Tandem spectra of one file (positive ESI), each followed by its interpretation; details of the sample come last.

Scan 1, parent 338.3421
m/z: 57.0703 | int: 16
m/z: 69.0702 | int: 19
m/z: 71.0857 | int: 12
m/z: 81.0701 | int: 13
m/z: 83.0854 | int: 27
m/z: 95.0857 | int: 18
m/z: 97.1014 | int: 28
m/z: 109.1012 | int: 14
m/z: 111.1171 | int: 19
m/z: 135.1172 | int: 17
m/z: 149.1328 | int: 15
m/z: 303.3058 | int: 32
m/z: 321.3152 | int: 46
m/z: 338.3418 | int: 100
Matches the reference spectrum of FA 22:1 amide: C22H43NO, ion [M+H]+. Class: fatty acid amide.
Peak formulas, by exact mass: m/z 57.0703 C4H9+; m/z 69.0702 C5H9+; m/z 71.0857 C5H11+; m/z 81.0701 C6H9+; m/z 83.0854 C6H11+; m/z 95.0857 C7H11+; m/z 97.1014 C7H13+; m/z 109.1012 C8H13+; m/z 111.1171 C8H15+; m/z 135.1172 C10H15+; m/z 149.1328 C11H17+; m/z 303.3058 C22H39+; m/z 321.3152 C22H41O+; m/z 338.3418 C22H44NO+ (precursor)

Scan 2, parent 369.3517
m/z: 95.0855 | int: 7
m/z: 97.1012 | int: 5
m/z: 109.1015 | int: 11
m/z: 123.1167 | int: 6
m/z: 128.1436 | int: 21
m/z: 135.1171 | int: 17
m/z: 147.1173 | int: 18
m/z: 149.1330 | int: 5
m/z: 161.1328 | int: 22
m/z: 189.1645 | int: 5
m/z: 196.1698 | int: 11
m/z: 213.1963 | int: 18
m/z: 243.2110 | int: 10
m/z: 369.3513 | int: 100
Composition C27H45+; not identified further. Class: Steroids and steroid derivatives.
Peak formulas, by exact mass: m/z 95.0855 C7H11+; m/z 97.1012 C7H13+; m/z 109.1015 C8H13+; m/z 123.1167 C9H15+; m/z 135.1171 C10H15+; m/z 147.1173 C11H15+; m/z 149.1330 C11H17+; m/z 161.1328 C12H17+; m/z 189.1645 C14H21+; m/z 243.2110 C18H27+; m/z 369.3513 C27H45+ (precursor)

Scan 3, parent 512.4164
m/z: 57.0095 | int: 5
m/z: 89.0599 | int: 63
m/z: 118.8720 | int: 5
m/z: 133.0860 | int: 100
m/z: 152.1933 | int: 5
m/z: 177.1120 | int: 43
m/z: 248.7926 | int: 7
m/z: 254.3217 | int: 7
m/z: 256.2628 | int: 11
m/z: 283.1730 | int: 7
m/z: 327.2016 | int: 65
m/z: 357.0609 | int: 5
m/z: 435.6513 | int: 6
C26H58NO8+; most likely C26H54O8 as [M+NH4]+. No structure assigned. Class: Organooxygen compounds.
Peak formulas, by exact mass: m/z 89.0599 C4H9O2+; m/z 133.0860 C6H13O3+; m/z 177.1120 C8H17O4+; m/z 256.2628 C16H34NO+; m/z 327.2016 C14H31O8+
Ranked candidates for C26H54O8 [M+NH4]+: Dodecylheptaglycol, CCCCCCCCCCCCOCCOCCOCCOCCOCCOCCOCCO (0.30); CCCCCCCCCCC(C)OCCOCCOCCOCCOCCOCCOCCO (in silico) (0.05); none of these (0.65)

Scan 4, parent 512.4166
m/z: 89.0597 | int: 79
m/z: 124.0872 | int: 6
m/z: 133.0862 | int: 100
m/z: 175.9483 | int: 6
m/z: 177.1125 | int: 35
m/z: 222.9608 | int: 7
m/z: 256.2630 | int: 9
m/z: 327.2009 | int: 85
C26H58NO8+; most likely C26H54O8 as [M+NH4]+. No structure assigned. Class: Organooxygen compounds.
Peak formulas, by exact mass: m/z 89.0597 C4H9O2+; m/z 133.0862 C6H13O3+; m/z 177.1125 C8H17O4+; m/z 256.2630 C16H34NO+; m/z 327.2009 C14H31O8+
Ranked candidates for C26H54O8 [M+NH4]+: Dodecylheptaglycol, CCCCCCCCCCCCOCCOCCOCCOCCOCCOCCOCCO (0.30); CCCCCCCCCCC(C)OCCOCCOCCOCCOCCOCCOCCO (in silico) (0.05); none of these (0.65)

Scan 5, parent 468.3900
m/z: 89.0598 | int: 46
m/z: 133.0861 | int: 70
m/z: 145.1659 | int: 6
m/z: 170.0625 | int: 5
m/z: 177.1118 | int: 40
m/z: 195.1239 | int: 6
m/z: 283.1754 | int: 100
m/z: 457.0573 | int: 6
C24H54NO7+; most likely C24H50O7 as [M+NH4]+. No structure assigned. Class: Organooxygen compounds.
Peak formulas, by exact mass: m/z 283.1754 C12H27O7+
Ranked candidates for C24H50O7 [M+NH4]+: Hexaethylene glycol monododecyl ether, CCCCCCCCCCCCOCCOCCOCCOCCOCCOCCO (0.30); CCCCCCCCCCC(C)OCCOCCOCCOCCOCCOCCO (in silico) (0.07); CC(C)CC(C)CC(CC(C)C)OCCOCCOCCOCCOCCOCCO (0.07); none of these (0.56)

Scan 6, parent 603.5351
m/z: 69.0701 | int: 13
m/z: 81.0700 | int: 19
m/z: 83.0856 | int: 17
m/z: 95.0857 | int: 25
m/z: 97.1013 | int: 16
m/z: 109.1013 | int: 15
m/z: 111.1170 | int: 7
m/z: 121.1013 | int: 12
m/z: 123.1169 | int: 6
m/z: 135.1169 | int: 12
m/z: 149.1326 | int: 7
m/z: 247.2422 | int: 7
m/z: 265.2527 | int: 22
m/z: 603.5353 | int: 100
Composition C39H71O4+; not identified further. Class: Glycerolipids.
Peak formulas, by exact mass: m/z 69.0701 C5H9+; m/z 81.0700 C6H9+; m/z 83.0856 C6H11+; m/z 95.0857 C7H11+; m/z 97.1013 C7H13+; m/z 109.1013 C8H13+; m/z 111.1170 C8H15+; m/z 121.1013 C9H13+; m/z 123.1169 C9H15+; m/z 135.1169 C10H15+; m/z 149.1326 C11H17+; m/z 247.2422 C18H31+; m/z 265.2527 C18H33O+; m/z 603.5353 C39H71O4+ (precursor)

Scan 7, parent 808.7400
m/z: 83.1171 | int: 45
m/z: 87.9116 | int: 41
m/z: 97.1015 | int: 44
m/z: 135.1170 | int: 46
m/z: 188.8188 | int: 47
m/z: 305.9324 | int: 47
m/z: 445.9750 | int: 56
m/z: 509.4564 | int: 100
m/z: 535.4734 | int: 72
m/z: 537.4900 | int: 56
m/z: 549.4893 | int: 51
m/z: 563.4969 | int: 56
[M+NH4]+ of TG 47:1, C50H94O6 (rule-based lipid annotation).
Peak formulas, by exact mass: m/z 97.1015 C7H13+; m/z 135.1170 C10H15+; m/z 509.4564 C32H61O4+; m/z 535.4734 C34H63O4+; m/z 537.4900 C34H65O4+; m/z 549.4893 C35H65O4+

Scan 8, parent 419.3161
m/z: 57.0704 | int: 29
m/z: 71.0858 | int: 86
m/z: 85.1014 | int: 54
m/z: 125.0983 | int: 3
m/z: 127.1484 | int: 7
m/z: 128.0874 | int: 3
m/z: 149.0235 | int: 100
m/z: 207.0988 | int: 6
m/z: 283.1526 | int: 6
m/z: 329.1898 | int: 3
Ion C26H43O4+; neutral C26H42O4, RDBE 6; structure open.
Peak formulas, by exact mass: m/z 57.0704 C4H9+; m/z 71.0858 C5H11+; m/z 85.1014 C6H13+; m/z 127.1484 C9H19+; m/z 149.0235 C8H5O3+

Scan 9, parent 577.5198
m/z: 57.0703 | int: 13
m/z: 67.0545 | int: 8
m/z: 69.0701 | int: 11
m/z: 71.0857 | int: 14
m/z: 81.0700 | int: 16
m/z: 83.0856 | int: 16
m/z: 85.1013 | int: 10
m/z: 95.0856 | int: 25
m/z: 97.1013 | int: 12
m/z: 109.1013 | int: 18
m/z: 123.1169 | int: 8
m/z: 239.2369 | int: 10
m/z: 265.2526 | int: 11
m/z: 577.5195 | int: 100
Composition C37H69O4+; not identified further. Class: Glycerolipids.
Peak formulas, by exact mass: m/z 57.0703 C4H9+; m/z 67.0545 C5H7+; m/z 69.0701 C5H9+; m/z 71.0857 C5H11+; m/z 81.0700 C6H9+; m/z 83.0856 C6H11+; m/z 85.1013 C6H13+; m/z 95.0856 C7H11+; m/z 97.1013 C7H13+; m/z 109.1013 C8H13+; m/z 123.1169 C9H15+; m/z 239.2369 C16H31O+; m/z 265.2526 C18H33O+; m/z 577.5195 C37H69O4+ (precursor)

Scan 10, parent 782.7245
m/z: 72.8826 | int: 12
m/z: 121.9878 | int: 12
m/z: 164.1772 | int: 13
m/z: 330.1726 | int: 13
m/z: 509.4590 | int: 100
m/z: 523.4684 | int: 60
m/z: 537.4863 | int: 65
Best ion formula, uncertain: C48H96NO6+.
Peak formulas, by exact mass: m/z 509.4590 C32H61O4+; m/z 537.4863 C34H65O4+

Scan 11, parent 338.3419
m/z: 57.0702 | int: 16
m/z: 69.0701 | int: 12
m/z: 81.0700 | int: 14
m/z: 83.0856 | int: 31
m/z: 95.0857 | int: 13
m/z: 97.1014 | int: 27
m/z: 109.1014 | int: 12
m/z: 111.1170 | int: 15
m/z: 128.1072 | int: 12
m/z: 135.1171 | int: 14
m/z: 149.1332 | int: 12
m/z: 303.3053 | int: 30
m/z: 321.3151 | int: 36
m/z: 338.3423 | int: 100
C22H43NO, seen as [M+H]+: FA 22:1 amide. Belongs to fatty acid amide.
Peak formulas, by exact mass: m/z 57.0702 C4H9+; m/z 69.0701 C5H9+; m/z 81.0700 C6H9+; m/z 83.0856 C6H11+; m/z 95.0857 C7H11+; m/z 97.1014 C7H13+; m/z 109.1014 C8H13+; m/z 111.1170 C8H15+; m/z 128.1072 C7H14NO+; m/z 135.1171 C10H15+; m/z 149.1332 C11H17+; m/z 303.3053 C22H39+; m/z 321.3151 C22H41O+; m/z 338.3423 C22H44NO+ (precursor)

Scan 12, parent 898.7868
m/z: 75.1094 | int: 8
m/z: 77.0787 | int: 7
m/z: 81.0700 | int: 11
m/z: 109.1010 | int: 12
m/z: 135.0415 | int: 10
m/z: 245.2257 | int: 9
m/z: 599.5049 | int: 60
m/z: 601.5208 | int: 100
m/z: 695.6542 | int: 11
triacylglycerol; TG 54:5; C57H100O6; [M+NH4]+. Only the total of carbons and double bonds is known.
Peak formulas, by exact mass: m/z 81.0700 C6H9+; m/z 109.1010 C8H13+; m/z 245.2257 C18H29+; m/z 599.5049 C39H67O4+; m/z 601.5208 C39H69O4+; m/z 695.6542 C44H87O5+

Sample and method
Organism: Homo sapiens
Acquired on: Thermo Q Exactive Orbitrap
Strain: LNCaP AI
Method: positive polarity, reversed-phase C18
Extract: butanol-methanol (1:1)
Material: LNCaP AI cells
This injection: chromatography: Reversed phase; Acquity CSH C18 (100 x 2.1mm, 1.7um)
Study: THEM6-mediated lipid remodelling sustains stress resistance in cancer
